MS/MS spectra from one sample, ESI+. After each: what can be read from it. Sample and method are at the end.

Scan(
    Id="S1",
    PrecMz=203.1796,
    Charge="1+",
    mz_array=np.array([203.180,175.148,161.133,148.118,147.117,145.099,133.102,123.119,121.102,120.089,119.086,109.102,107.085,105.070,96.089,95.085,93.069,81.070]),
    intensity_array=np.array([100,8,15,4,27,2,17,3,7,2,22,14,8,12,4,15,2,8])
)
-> The ion is C15H23+. Estimated probability 1.00. Retention time: 7.9 min.
Assigned peaks: 81.070: C6H9+; 93.069: C7H9+; 95.085: C7H11+; 105.070: C8H9+ loss of C7H14; 107.085: C8H11+ loss of C7H12; 109.102: C8H13+ loss of C7H10; 119.086: C9H11+ loss of C6H12; 121.102: C9H13+ loss of C6H10; 133.102: C10H13+ loss of C5H10; 147.117: C11H15+ loss of C4H8; 161.133: C12H17+ loss of C3H6; 175.148: C13H19+ loss of C2H4; 203.180: C15H23+ (precursor)

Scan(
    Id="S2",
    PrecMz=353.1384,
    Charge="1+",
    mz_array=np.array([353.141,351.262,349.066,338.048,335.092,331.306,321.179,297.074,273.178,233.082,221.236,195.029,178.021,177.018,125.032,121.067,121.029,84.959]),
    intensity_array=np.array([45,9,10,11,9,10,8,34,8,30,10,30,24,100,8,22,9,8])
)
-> The ion is C21H21O5+. Estimated probability 0.98. Retention time: 7.8 min.
Assigned peaks: 121.029: C7H5O2+; 177.018: C9H5O4+; 195.029: C9H7O5+; 233.082: C13H13O4+; 353.141: C21H21O5+ (precursor)

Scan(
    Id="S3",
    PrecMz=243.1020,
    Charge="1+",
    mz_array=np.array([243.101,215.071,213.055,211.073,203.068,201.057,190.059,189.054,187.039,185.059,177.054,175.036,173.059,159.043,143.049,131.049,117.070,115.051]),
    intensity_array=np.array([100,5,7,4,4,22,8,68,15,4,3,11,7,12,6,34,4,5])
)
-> The ion is C15H15O3+. Likely class: Coumarins and derivatives. Estimated probability 1.00. Retention time: 7.4 min.
Assigned peaks: 117.070: C9H9+; 131.049: C9H7O+; 143.049: C10H7O+; 173.059: C11H9O2+ loss of C4H6O; 177.054: C10H9O3+ loss of C5H6; 185.059: C12H9O2+ loss of C3H6O; 187.039: C11H7O3+ loss of C4H8; 189.054: C11H9O3+ loss of C4H6; 213.055: C13H9O3+ loss of C2H6; 215.071: C13H11O3+ loss of C2H4; 243.101: C15H15O3+ (precursor)

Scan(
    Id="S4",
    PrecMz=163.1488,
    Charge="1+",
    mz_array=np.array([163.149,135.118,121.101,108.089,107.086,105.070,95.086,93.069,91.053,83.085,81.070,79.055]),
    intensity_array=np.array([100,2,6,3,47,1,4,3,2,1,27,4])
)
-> The ion is C12H19+. Estimated probability 1.00. Retention time: 7.9 min.
Assigned peaks: 79.055: C6H7+ loss of C6H12; 81.070: C6H9+ loss of C6H10; 91.053: C7H7+ loss of C5H12; 93.069: C7H9+ loss of C5H10; 95.086: C7H11+ loss of C5H8; 107.086: C8H11+ loss of C4H8; 121.101: C9H13+ loss of C3H6; 163.149: C12H19+ (precursor)

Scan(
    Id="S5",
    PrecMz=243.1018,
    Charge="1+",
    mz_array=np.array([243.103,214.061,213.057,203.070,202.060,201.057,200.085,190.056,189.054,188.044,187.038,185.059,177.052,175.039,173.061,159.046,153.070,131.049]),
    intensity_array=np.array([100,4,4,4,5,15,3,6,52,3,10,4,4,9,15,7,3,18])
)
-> The ion is C15H15O3+. Likely class: Coumarins and derivatives. Estimated probability 1.00. Retention time: 7.5 min.
Assigned peaks: 131.049: C9H7O+; 153.070: C12H9+ loss of C3H6O3; 175.039: C10H7O3+ loss of C5H8; 185.059: C12H9O2+ loss of C3H6O; 187.038: C11H7O3+ loss of C4H8; 189.054: C11H9O3+ loss of C4H6; 203.070: C12H11O3+ loss of C3H4; 243.103: C15H15O3+ (precursor)

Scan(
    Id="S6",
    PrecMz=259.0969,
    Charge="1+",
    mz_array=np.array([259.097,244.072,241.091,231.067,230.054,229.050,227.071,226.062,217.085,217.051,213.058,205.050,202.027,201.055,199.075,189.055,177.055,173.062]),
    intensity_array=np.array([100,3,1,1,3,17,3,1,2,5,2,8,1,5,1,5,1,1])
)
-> The ion is C15H15O4+. Likely class: Coumarins and derivatives. Estimated probability 1.00. Retention time: 7.4 min.
Assigned peaks: 177.055: C10H9O3+ loss of C5H6O; 189.055: C11H9O3+ loss of C4H6O; 199.075: C13H11O2+ loss of C2H4O2; 201.055: C12H9O3+ loss of C3H6O; 205.050: C11H9O4+ loss of C4H6; 217.085: C13H13O3+ loss of C2H2O; 227.071: C14H11O3+ loss of CH4O; 229.050: C13H9O4+ loss of C2H6; 244.072: C14H12O4+•; 259.097: C15H15O4+ (precursor)

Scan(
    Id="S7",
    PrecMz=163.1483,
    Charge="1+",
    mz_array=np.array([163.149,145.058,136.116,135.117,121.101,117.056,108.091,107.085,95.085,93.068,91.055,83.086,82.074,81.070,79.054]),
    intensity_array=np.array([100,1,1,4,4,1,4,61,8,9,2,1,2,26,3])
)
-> The ion is C12H19+. Estimated probability 1.00. Retention time: 7.8 min.
Assigned peaks: 79.054: C6H7+ loss of C6H12; 81.070: C6H9+ loss of C6H10; 95.085: C7H11+ loss of C5H8; 107.085: C8H11+ loss of C4H8; 121.101: C9H13+ loss of C3H6; 135.117: C10H15+ loss of C2H4; 163.149: C12H19+ (precursor)

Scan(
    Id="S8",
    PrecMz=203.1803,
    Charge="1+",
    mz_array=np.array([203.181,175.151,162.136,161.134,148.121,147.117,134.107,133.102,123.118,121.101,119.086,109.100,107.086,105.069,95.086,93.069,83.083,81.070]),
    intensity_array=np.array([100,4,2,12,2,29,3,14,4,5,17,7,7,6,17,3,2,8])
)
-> The ion is C15H23+. Estimated probability 1.00. Retention time: 7.9 min.
Assigned peaks: 81.070: C6H9+; 93.069: C7H9+; 95.086: C7H11+; 105.069: C8H9+ loss of C7H14; 107.086: C8H11+ loss of C7H12; 109.100: C8H13+ loss of C7H10; 119.086: C9H11+ loss of C6H12; 121.101: C9H13+ loss of C6H10; 147.117: C11H15+ loss of C4H8; 203.181: C15H23+ (precursor)

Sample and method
Organism: Citrus sinensis
Mass spectrometer: maXis 4G
Preparation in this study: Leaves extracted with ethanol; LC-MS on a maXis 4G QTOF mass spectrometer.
Method: maXis 4G LC-MS
Material: leaf
Extract: ethanol
Study: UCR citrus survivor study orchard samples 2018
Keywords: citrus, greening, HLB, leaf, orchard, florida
